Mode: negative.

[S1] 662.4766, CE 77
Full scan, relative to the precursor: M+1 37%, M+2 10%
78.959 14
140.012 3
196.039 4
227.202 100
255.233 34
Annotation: [M-H]- of PE 14:0_16:0, C35H70NO8P (rule-based lipid annotation). Elutes at 2.0 min.
Peak assignments: 78.959 O3P- | 227.202 C14H27O2- | 255.233 C16H31O2-

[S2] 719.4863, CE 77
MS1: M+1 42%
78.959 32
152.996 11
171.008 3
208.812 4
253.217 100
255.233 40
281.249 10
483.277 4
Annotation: PG 16:0_16:1, C38H73O10P, [M-H]-; phosphatidylglycerol (or its isomer BMP) by its class-specific fragments. Elutes at 2.0 min.
Peak assignments: 78.959 O3P- | 152.996 C3H6O5P- | 253.217 C16H29O2- | 255.233 C16H31O2- | 281.249 C18H33O2-

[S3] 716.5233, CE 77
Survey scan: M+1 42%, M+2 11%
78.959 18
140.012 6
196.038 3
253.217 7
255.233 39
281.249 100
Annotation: PE 16:0_18:1, C39H76NO8P, [M-H]-; phosphatidylethanolamine by its class-specific fragments. Elutes at 2.0 min.
Peak assignments: 78.959 O3P- | 140.012 C2H7NO4P- | 253.217 C16H29O2- | 255.233 C16H31O2- | 281.249 C18H33O2-

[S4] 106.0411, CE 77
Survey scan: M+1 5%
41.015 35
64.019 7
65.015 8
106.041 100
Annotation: Ion C5H4N3-, likely [M-H]- of C5H5N3; structure open. Elutes at 2.0 min.
Peak assignments: 64.019 C4H2N- (loss of CH2N2) | 65.015 C3HN2- (loss of C2H3N) | 106.041 C5H4N3- (precursor)
Ranked candidates for C5H5N3 [M-H]-: 5-ethynyl-1H-imidazol-2-amine, C#Cc1cnc(N)[nH]1: 0.11 | CC(CC#N)=NC#N (in silico): 0.04 | something else: 0.85

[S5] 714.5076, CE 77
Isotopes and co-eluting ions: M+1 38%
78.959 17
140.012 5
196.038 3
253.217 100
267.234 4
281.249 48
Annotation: phosphatidylethanolamine; PE 16:1_18:1; C39H74NO8P; [M-H]-. Double-bond positions are not determined. Elutes at 2.1 min.
Peak assignments: 78.959 O3P- | 140.012 C2H7NO4P- | 253.217 C16H29O2- | 267.234 C17H31O2- | 281.249 C18H33O2-

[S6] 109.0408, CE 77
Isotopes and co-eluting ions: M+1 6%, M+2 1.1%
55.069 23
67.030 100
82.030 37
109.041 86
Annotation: Ion C5H5N2O-, likely [M-H]- of C5H6N2O; structure open. Elutes at 2.1 min.
Peak assignments: 67.030 C3H3N2- (loss of C2H2O) | 82.030 C4H4NO- (loss of HCN) | 109.041 C5H5N2O- (precursor)

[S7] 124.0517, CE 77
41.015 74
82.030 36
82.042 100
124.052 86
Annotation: Composition C5H6N3O-; not identified further. Elutes at 2.1 min.
Peak assignments: 82.030 C4H4NO- (loss of CH2N2) | 82.042 C3H4N3- (loss of C2H2O) | 124.052 C5H6N3O- (precursor)

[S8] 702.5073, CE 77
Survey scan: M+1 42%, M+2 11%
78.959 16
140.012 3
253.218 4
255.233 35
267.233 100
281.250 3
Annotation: Lipid: PE 16:0_17:1 (C38H74NO8P, [M-H]-). Chain lengths come from the fragments; sn-positions and double-bond positions are open. Elutes at 2.1 min.
Peak assignments: 78.959 O3P- | 255.233 C16H31O2- | 267.233 C17H31O2-

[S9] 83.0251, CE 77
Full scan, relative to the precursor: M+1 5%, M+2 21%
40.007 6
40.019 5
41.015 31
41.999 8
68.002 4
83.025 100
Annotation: Ion C3H3N2O-, likely [M-H]- of C3H4N2O; structure open. Elutes at 2.1 min.
Peak assignments: 40.019 C2H2N- (loss of HNCO) | 41.999 CNO- (loss of C2H3N) | 68.002 C2N2O-• | 83.025 C3H3N2O- (precursor)
Ranked candidates for C3H4N2O [M-H]-: N-cyanoacetamide, CC(=O)NC#N: 0.25 | something else: 0.75

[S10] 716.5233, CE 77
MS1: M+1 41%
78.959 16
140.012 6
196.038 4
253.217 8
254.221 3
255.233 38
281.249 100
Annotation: phosphatidylethanolamine; PE 16:0_18:1; C39H76NO8P; [M-H]-. Elutes at 2.1 min.
Peak assignments: 78.959 O3P- | 140.012 C2H7NO4P- | 253.217 C16H29O2- | 255.233 C16H31O2- | 281.249 C18H33O2-

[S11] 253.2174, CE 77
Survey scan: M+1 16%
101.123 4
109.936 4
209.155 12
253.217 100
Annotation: Composition C16H29O2-; not identified further. Possibly formed in the source. Elutes at 2.1 min.
Peak assignments: 209.155 C13H21O2- (loss of C3H8) | 253.217 C16H29O2- (precursor)

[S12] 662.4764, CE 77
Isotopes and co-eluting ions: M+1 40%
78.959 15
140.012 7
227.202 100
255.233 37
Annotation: Head-group and chain ions give phosphatidylethanolamine: PE 14:0_16:0, C35H70NO8P, [M-H]-. Elutes at 2.1 min.
Peak assignments: 78.959 O3P- | 140.012 C2H7NO4P- | 227.202 C14H27O2- | 255.233 C16H31O2-

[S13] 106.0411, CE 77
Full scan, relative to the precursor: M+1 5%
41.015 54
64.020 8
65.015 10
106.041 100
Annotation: Ion C5H4N3-, likely [M-H]- of C5H5N3; structure open. Elutes at 2.1 min.
Peak assignments: 64.020 C4H2N- (loss of CH2N2) | 65.015 C3HN2- (loss of C2H3N) | 106.041 C5H4N3- (precursor)
Ranked candidates for C5H5N3 [M-H]-: 5-ethynyl-1H-imidazol-2-amine, C#Cc1cnc(N)[nH]1: 0.11 | CC(CC#N)=NC#N (in silico): 0.04 | something else: 0.85

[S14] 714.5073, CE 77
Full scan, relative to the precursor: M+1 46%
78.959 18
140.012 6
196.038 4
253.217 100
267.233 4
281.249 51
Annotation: Head-group and chain ions give phosphatidylethanolamine: PE 16:1_18:1, C39H74NO8P, [M-H]-. Elutes at 2.1 min.
Peak assignments: 78.959 O3P- | 140.012 C2H7NO4P- | 253.217 C16H29O2- | 267.233 C17H31O2- | 281.249 C18H33O2-

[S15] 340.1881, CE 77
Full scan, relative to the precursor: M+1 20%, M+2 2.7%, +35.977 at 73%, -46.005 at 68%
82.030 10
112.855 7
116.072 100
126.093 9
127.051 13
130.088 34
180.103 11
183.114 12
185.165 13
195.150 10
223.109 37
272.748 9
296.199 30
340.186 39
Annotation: Composition C16H26N3O5-; not identified further. Elutes at 2.1 min.
Peak assignments: 82.030 C4H4NO- | 116.072 C5H10NO2- | 126.093 C7H12NO- | 127.051 C5H7N2O2- | 130.088 C6H12NO2- | 180.103 C10H14NO2- | 183.114 C9H15N2O2- | 185.165 C10H21N2O- | 195.150 C11H19N2O- | 223.109 C11H15N2O3- | 340.186 C16H26N3O5- (precursor)

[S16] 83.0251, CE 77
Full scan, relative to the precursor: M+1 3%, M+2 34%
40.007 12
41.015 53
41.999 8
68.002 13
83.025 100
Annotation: Ion C3H3N2O-, likely [M-H]- of C3H4N2O; structure open. Elutes at 2.1 min.
Peak assignments: 41.999 CNO- (loss of C2H3N) | 68.002 C2N2O-• | 83.025 C3H3N2O- (precursor)
Ranked candidates for C3H4N2O [M-H]-: N-cyanoacetamide, CC(=O)NC#N: 0.43 | something else: 0.57

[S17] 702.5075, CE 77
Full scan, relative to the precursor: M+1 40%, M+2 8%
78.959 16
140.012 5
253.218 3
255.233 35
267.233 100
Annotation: phosphatidylethanolamine; PE 16:0_17:1; C38H74NO8P; [M-H]-. Elutes at 2.1 min.
Peak assignments: 78.959 O3P- | 140.012 C2H7NO4P- | 255.233 C16H31O2- | 267.233 C17H31O2-

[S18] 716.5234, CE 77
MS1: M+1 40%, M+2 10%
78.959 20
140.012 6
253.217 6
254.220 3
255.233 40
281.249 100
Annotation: Lipid: PE 16:0_18:1 (C39H76NO8P, [M-H]-). Elutes at 2.1 min.
Peak assignments: 78.959 O3P- | 140.012 C2H7NO4P- | 253.217 C16H29O2- | 255.233 C16H31O2- | 281.249 C18H33O2-

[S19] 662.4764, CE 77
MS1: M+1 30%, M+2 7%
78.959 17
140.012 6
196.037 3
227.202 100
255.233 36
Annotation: PE 14:0_16:0, C35H70NO8P, [M-H]-; phosphatidylethanolamine by its class-specific fragments. Branching and the place of the chain on the backbone are not determined. Elutes at 2.2 min.
Peak assignments: 78.959 O3P- | 140.012 C2H7NO4P- | 227.202 C14H27O2- | 255.233 C16H31O2-

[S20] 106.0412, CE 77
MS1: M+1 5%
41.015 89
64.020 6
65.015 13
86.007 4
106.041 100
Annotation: Ion C5H4N3-, likely [M-H]- of C5H5N3; structure open. Elutes at 2.2 min.
Peak assignments: 64.020 C4H2N- (loss of CH2N2) | 65.015 C3HN2- (loss of C2H3N) | 106.041 C5H4N3- (precursor)
Ranked candidates for C5H5N3 [M-H]-: 5-ethynyl-1H-imidazol-2-amine, C#Cc1cnc(N)[nH]1: 0.11 | CC(CC#N)=NC#N (in silico): 0.04 | something else: 0.85

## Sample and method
MS platform: Thermo Orbitrap Exploris 240
Run type: pooled QC
Run details: material: Bacterial cells
Project: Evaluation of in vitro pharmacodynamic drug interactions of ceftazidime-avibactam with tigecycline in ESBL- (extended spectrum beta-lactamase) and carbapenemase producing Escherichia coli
